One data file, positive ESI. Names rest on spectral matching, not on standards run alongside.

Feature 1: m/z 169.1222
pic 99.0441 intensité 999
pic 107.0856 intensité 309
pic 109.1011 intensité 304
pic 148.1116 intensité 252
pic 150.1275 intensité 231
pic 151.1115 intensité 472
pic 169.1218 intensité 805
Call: Ion formula C10H17O2+; adduct and structure open. (p = 1.00). Energy setting: 28.
Peaks:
- 99.0441: C5H7O2+ loss of C5H10
- 107.0856: C8H11+ loss of C2H6O2
- 109.1011: C8H13+ loss of C2H4O2
- 151.1115: C10H15O+ loss of H2O
- 169.1218: C10H17O2+ (precursor)

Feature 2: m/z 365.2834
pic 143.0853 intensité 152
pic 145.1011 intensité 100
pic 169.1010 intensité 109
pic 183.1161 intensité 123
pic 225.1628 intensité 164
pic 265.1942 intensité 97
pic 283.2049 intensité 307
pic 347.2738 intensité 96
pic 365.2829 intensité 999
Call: Ion formula C26H37O+; adduct and structure open. (p = 0.98). Energy setting: 28.
Peaks:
- 143.0853: C11H11+
- 145.1011: C11H13+
- 169.1010: C13H13+
- 183.1161: C14H15+
- 225.1628: C17H21+
- 265.1942: C20H25+
- 283.2049: C20H27O+ loss of C6H10
- 347.2738: C26H35+ loss of H2O
- 365.2829: C26H37O+ (precursor)

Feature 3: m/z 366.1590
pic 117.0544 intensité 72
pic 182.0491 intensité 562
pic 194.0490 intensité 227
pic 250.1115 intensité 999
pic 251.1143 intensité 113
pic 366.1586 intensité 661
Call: C16H24N5O3S+; most likely C16H23N5O3S as [M+H]+. No structure assigned. Likely class: Purine nucleosides. (p = 0.95). Energy setting: 28.
Candidates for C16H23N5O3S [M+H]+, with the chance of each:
- CSc1nc(NCC=C(C)C)c2ncn(C3CC(O)C(CO)O3)c2n1 (in silico) (19%)
- something else (81%)
Peaks:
- 117.0544: C5H9O3+
- 182.0491: C6H8N5S+
- 194.0490: C7H8N5S+
- 250.1115: C11H16N5S+
- 366.1586: C16H24N5O3S+ (precursor)

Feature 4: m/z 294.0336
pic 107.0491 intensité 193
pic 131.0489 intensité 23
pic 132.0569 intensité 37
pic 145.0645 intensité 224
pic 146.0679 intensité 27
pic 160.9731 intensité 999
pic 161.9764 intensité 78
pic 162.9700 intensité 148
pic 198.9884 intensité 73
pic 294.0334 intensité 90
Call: No confident match or formula. Energy setting: 28.

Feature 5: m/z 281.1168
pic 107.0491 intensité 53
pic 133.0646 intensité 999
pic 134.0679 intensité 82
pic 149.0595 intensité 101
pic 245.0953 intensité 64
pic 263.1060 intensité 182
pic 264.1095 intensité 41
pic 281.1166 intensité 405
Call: Ion formula C18H17O3+; adduct and structure open. Likely class: Furanoid lignans. (p = 0.98). Energy setting: 28.
Peaks:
- 107.0491: C7H7O+
- 133.0646: C9H9O+
- 149.0595: C9H9O2+
- 245.0953: C18H13O+ loss of 2 H2O
- 263.1060: C18H15O2+ loss of H2O
- 281.1166: C18H17O3+ (precursor)

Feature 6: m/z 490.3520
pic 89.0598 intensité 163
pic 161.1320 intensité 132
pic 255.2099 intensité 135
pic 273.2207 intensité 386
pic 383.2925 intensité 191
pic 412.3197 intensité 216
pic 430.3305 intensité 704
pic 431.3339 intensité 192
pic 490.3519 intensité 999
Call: C29H48NO5+; most likely C29H47NO5 as [M+H]+. No structure assigned. Likely class: Steroids and steroid derivatives. (p = 0.91). Energy setting: 28.
Candidates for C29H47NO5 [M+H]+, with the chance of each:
- CC(=O)OC1CC(CO)CNC12OC1CC3C4CCC5CC(O)CCC5(C)C4CCC3(C)C1C2C (in silico) (17%)
- something else (83%)
Peaks:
- 161.1320: C12H17+
- 255.2099: C19H27+
- 273.2207: C19H29O+
- 412.3197: C27H42NO2+ loss of C2H6O3
- 430.3305: C27H44NO3+ loss of C2H4O2
- 490.3519: C29H48NO5+ (precursor)

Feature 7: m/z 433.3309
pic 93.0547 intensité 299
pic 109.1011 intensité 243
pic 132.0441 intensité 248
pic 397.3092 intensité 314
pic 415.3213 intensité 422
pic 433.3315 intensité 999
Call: Ion formula C27H45O4+; adduct and structure open. Likely class: Steroids and steroid derivatives. (p = 0.95). Energy setting: 28.
Peaks:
- 93.0547: C3H9O3+
- 109.1011: C8H13+
- 397.3092: C27H41O2+ loss of 2 H2O
- 415.3213: C27H43O3+ loss of H2O
- 433.3315: C27H45O4+ (precursor)

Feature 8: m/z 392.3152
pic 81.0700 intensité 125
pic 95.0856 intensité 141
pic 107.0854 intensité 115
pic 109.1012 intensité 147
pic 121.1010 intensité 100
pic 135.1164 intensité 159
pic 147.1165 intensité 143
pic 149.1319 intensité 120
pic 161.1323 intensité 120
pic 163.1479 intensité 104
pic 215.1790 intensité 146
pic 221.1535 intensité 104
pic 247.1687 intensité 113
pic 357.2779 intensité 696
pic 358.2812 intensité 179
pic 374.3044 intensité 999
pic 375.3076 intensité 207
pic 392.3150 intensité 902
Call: Ion formula C24H42NO3+; adduct and structure open. (p = 1.00). Energy setting: 28.
Peaks:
- 81.0700: C6H9+
- 95.0856: C7H11+
- 107.0854: C8H11+
- 109.1012: C8H13+
- 121.1010: C9H13+
- 135.1164: C10H15+
- 147.1165: C11H15+
- 149.1319: C11H17+
- 161.1323: C12H17+
- 163.1479: C12H19+
- 215.1790: C16H23+
- 221.1535: C14H21O2+
- 247.1687: C16H23O2+
- 357.2779: C24H37O2+ loss of H2O + NH3
- 374.3044: C24H40NO2+ loss of H2O
- 392.3150: C24H42NO3+ (precursor)

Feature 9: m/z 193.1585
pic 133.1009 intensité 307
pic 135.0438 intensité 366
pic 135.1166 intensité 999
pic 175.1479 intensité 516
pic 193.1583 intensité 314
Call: C13H21O+; most likely C13H20O as [M+H]+. No structure assigned. (p = 0.96). Energy setting: 28.
Candidates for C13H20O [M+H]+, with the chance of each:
- CC(=O)CCC1=C(C)C=CCC1(C)C (20%)
- 4-(6,6-dimethyl-2-bicyclo[3.1.1]hept-2-enyl)butan-2-one, CC(=O)CCC1=CCC2CC1C2(C)C (4%)
- 2-[(1R,2S,3S,6R,7S)-3-tricyclo[5.2.1.02,6]decanyl]propanal, CC(C=O)C1CCC2C3CCC(C3)C12 (3%)
- something else (73%)
Peaks:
- 133.1009: C10H13+ loss of C3H8O
- 135.1166: C10H15+ loss of C3H6O
- 175.1479: C13H19+ loss of H2O
- 193.1583: C13H21O+ (precursor)

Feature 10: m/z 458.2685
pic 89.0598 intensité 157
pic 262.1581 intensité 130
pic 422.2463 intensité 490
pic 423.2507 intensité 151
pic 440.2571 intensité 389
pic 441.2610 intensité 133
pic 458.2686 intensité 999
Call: Formula only (level 4): C30H35NO3, [M+H]+. Energy setting: 28.
Peaks:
- 262.1581: C19H20N+
- 422.2463: C30H32NO+ loss of 2 H2O
- 440.2571: C30H34NO2+ loss of H2O
- 458.2686: C30H36NO3+ (precursor)

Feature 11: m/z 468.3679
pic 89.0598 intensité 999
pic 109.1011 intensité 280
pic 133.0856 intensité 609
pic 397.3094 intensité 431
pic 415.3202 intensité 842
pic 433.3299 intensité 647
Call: C27H50NO5+; most likely C27H46O5 as [M+NH4]+. No structure assigned. (p = 0.98). Energy setting: 28.
Peaks:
- 109.1011: C8H13+
- 397.3094: C27H41O2+ loss of H9NO3
- 415.3202: C27H43O3+ loss of 2 H2O + NH3
- 433.3299: C27H45O4+ loss of H2O + NH3

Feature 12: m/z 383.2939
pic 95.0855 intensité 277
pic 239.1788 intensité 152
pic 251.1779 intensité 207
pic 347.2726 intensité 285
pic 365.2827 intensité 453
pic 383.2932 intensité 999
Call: Ion formula C26H39O2+; adduct and structure open. Likely class: Steroids and steroid derivatives. (p = 1.00). Energy setting: 28.
Peaks:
- 95.0855: C7H11+
- 239.1788: C18H23+
- 347.2726: C26H35+ loss of 2 H2O
- 365.2827: C26H37O+ loss of H2O
- 383.2932: C26H39O2+ (precursor)

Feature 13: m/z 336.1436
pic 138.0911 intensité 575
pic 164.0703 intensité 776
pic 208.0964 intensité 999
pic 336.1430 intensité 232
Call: Ion formula C17H22NO6+; adduct and structure open. (p = 0.94). Energy setting: 28.
Peaks:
- 138.0911: C8H12NO+
- 164.0703: C9H10NO2+
- 208.0964: C11H14NO3+
- 336.1430: C17H22NO6+ (precursor)

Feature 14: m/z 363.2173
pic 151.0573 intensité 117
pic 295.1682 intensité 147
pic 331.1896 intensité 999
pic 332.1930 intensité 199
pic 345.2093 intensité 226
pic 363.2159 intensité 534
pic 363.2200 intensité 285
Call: No annotation. Energy setting: 28.

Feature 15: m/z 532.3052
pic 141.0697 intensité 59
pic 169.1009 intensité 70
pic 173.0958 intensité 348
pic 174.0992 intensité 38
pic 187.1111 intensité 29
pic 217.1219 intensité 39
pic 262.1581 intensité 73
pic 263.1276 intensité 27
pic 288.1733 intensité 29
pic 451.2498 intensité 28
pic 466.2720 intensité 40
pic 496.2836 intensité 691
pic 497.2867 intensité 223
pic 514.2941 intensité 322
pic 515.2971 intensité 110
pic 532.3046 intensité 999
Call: The ion is best explained as C33H42NO5+. Energy setting: 28.
Peaks:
- 141.0697: C11H9+
- 169.1009: C13H13+
- 173.0958: C12H13O+
- 187.1111: C13H15O+
- 217.1219: C14H17O2+
- 262.1581: C19H20N+
- 496.2836: C33H38NO3+ loss of 2 H2O
- 514.2941: C33H40NO4+ loss of H2O
- 532.3046: C33H42NO5+ (precursor)

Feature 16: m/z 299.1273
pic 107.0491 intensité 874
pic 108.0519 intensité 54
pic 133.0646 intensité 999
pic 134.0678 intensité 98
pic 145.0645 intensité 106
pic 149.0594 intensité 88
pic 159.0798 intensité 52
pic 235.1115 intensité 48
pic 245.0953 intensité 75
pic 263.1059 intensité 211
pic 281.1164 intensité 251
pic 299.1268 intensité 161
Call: [M+H]+ of Enterolactone (C18H18O4); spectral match. O=C1OCC(Cc2cccc(O)c2)C1Cc1cccc(O)c1 A positional isomer or stereoisomer could give the same spectrum. (Furanoid lignans). Energy setting: 28.
Peaks:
- 107.0491: C7H7O+ from *Cc1cccc(O)c1
- 133.0646: C9H9O+
- 145.0645: C10H9O+
- 149.0594: C9H9O2+
- 159.0798: C11H11O+
- 235.1115: C17H15O+ loss of CH2O2 + H2O
- 245.0953: C18H13O+ loss of 3 H2O
- 263.1059: C18H15O2+ loss of 2 H2O
- 281.1164: C18H17O3+ loss of H2O
- 299.1268: C18H19O4+ (precursor)

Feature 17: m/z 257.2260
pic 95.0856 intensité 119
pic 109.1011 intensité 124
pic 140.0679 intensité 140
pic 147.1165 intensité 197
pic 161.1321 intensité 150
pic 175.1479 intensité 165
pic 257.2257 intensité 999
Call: Ion formula C19H29+; adduct and structure open. (p = 1.00). Energy setting: 28.
Candidates, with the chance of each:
- Androstane-3,17-diol, CC12CCC3C(CCC4CC(O)CCC43C)C1CCC2O as [M+H-2H2O]+ (30%)
- Androstenol, CC12C=CCC1C1CCC3CC(O)CCC3(C)C1CC2 as [M+H-H2O]+ (11%)
- CC12CCCC=C1CCC1C2CCC2(C)C(O)CCC12 as [M+H-H2O]+ (9%)
- CC12CCCCC1=CCC1C2=CCC2(C)CCCC12 as [M+H]+ (4%)
- something else (46%)
Peaks:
- 95.0856: C7H11+
- 109.1011: C8H13+
- 147.1165: C11H15+
- 161.1321: C12H17+ loss of C7H12
- 175.1479: C13H19+ loss of C6H10
- 257.2257: C19H29+ (precursor)

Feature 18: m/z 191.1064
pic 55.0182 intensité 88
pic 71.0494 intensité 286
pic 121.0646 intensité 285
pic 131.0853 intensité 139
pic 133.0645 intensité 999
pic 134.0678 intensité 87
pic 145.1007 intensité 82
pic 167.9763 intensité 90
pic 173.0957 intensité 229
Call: Ion formula C12H15O2+; adduct and structure open. (p = 1.00). Energy setting: 28.
Peaks:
- 55.0182: C3H3O+
- 71.0494: C4H7O+
- 121.0646: C8H9O+ loss of C4H6O
- 131.0853: C10H11+ loss of C2H4O2
- 133.0645: C9H9O+ loss of C3H6O
- 145.1007: C11H13+ loss of CH2O2
- 173.0957: C12H13O+ loss of H2O

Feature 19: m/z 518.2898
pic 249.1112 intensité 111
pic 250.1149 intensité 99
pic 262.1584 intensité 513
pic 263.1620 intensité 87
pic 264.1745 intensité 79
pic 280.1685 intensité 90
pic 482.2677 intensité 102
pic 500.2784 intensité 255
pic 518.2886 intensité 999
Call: No confident match or formula. Energy setting: 28.

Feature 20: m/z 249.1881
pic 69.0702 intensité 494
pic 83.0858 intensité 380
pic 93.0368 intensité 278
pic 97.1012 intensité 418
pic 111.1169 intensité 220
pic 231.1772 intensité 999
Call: C13H29O2S+; most likely C13H28O2S as [M+H]+. No structure assigned. Likely class: Fatty Acyls. (p = 0.96). Energy setting: 28.
Peaks:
- 69.0702: C5H9+
- 83.0858: C6H11+
- 93.0368: C3H9OS+
- 97.1012: C7H13+
- 111.1169: C8H15+
- 231.1772: C13H27OS+ loss of H2O

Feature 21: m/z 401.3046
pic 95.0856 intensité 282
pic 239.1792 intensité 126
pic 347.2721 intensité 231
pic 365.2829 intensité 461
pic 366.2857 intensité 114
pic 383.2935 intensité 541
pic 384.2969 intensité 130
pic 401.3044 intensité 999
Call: Ion formula C26H41O3+; adduct and structure open. Likely class: Steroids and steroid derivatives. (p = 0.97). Energy setting: 28.
Peaks:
- 95.0856: C7H11+
- 239.1792: C18H23+
- 347.2721: C26H35+ loss of 3 H2O
- 365.2829: C26H37O+ loss of 2 H2O
- 383.2935: C26H39O2+ loss of H2O
- 401.3044: C26H41O3+ (precursor)

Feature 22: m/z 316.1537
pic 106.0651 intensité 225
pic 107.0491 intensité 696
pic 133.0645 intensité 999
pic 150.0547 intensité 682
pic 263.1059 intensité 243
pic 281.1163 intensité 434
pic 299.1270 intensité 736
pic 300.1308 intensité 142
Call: Ion formula C18H22NO4+; adduct and structure open. Likely class: Furanoid lignans. (p = 1.00). Energy setting: 28.
Peaks:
- 107.0491: C7H7O+
- 133.0645: C9H9O+
- 150.0547: C8H8NO2+
- 263.1059: C18H15O2+ loss of 2 H2O + NH3
- 281.1163: C18H17O3+ loss of H2O + NH3
- 299.1270: C18H19O4+ loss of NH3

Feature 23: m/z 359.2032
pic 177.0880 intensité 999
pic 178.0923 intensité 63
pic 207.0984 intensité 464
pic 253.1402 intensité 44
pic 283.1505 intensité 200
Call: Ion formula C14H27N6O5+; adduct and structure open. Likely class: Organonitrogen compounds. (p = 0.97). Energy setting: 28.
Candidates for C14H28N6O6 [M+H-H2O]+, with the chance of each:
- COCN(CO)c1nc(N(COC)COC)nc(N(COC)COC)n1 (30%)
- something else (70%)
Peaks:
- 177.0880: C7H9N6+
- 207.0984: C7H15N2O5+
- 253.1402: C10H17N6O2+
- 283.1505: C11H19N6O3+ loss of C3H8O2

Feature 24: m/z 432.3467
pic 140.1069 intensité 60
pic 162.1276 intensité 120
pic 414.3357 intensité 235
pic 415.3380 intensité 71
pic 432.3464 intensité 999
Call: C27H46NO3+; most likely C27H45NO3 as [M+H]+. No structure assigned. (p = 0.97). Energy setting: 28.
Candidates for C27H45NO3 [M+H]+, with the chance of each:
- Peimine, CC1CCC2N(C1)CC1C3CC4C(CC(O)C5CC(O)CCC54C)C3CCC1C2(C)O (12%)
- CC1CNC2C(C)C3C(CC4C5CCC6CC(O)CCC6(C)C5CCC43C)OC2(O)C1 (4%)
- something else (84%)
Peaks:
- 140.1069: C8H14NO+
- 162.1276: C11H16N+
- 414.3357: C27H44NO2+ loss of H2O
- 432.3464: C27H46NO3+ (precursor)

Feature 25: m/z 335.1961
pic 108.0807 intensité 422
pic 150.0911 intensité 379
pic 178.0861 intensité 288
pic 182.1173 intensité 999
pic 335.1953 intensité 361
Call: Ion formula C18H27N2O4+; adduct and structure open. (p = 0.97). Energy setting: 28.
Peaks:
- 108.0807: C7H10N+
- 150.0911: C9H12NO+
- 178.0861: C10H12NO2+
- 182.1173: C10H16NO2+
- 335.1953: C18H27N2O4+ (precursor)

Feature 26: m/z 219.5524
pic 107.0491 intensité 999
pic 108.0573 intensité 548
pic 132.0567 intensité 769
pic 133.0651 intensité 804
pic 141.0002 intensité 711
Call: Unassigned. Energy setting: 28.

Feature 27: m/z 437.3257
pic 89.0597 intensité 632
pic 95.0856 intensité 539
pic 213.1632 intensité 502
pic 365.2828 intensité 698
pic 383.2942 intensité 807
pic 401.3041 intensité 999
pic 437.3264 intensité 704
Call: Ion formula C26H45O5+; adduct and structure open. Likely class: Steroids and steroid derivatives. (p = 1.00). Energy setting: 28.
Peaks:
- 95.0856: C7H11+
- 213.1632: C16H21+
- 365.2828: C26H37O+ loss of H8O4
- 383.2942: C26H39O2+ loss of 3 H2O
- 401.3041: C26H41O3+ loss of 2 H2O
- 437.3264: C26H45O5+ (precursor)

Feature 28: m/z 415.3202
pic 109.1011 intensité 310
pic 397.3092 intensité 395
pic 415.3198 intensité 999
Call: Ion formula C27H43O3+; adduct and structure open. This ion alone may not settle the call. (p = 0.90). Energy setting: 28.
Peaks:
- 109.1011: C8H13+
- 397.3092: C27H41O2+ loss of H2O
- 415.3198: C27H43O3+ (precursor)

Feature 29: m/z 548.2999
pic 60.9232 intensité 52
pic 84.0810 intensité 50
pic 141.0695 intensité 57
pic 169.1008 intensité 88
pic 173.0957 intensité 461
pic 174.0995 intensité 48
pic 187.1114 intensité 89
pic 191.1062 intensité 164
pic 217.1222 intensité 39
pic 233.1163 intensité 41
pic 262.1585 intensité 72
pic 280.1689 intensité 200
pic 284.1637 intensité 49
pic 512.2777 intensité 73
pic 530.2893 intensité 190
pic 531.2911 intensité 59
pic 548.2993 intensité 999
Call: Precursor ion composition C33H42NO6+; no structure assigned. Energy setting: 28.
Peaks:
- 84.0810: C5H10N+
- 141.0695: C11H9+
- 169.1008: C13H13+
- 173.0957: C12H13O+
- 187.1114: C13H15O+
- 191.1062: C12H15O2+
- 217.1222: C14H17O2+
- 233.1163: C14H17O3+
- 262.1585: C19H20N+
- 280.1689: C19H22NO+
- 284.1637: C18H22NO2+
- 512.2777: C33H38NO4+ loss of 2 H2O
- 530.2893: C33H40NO5+ loss of H2O
- 548.2993: C33H42NO6+ (precursor)
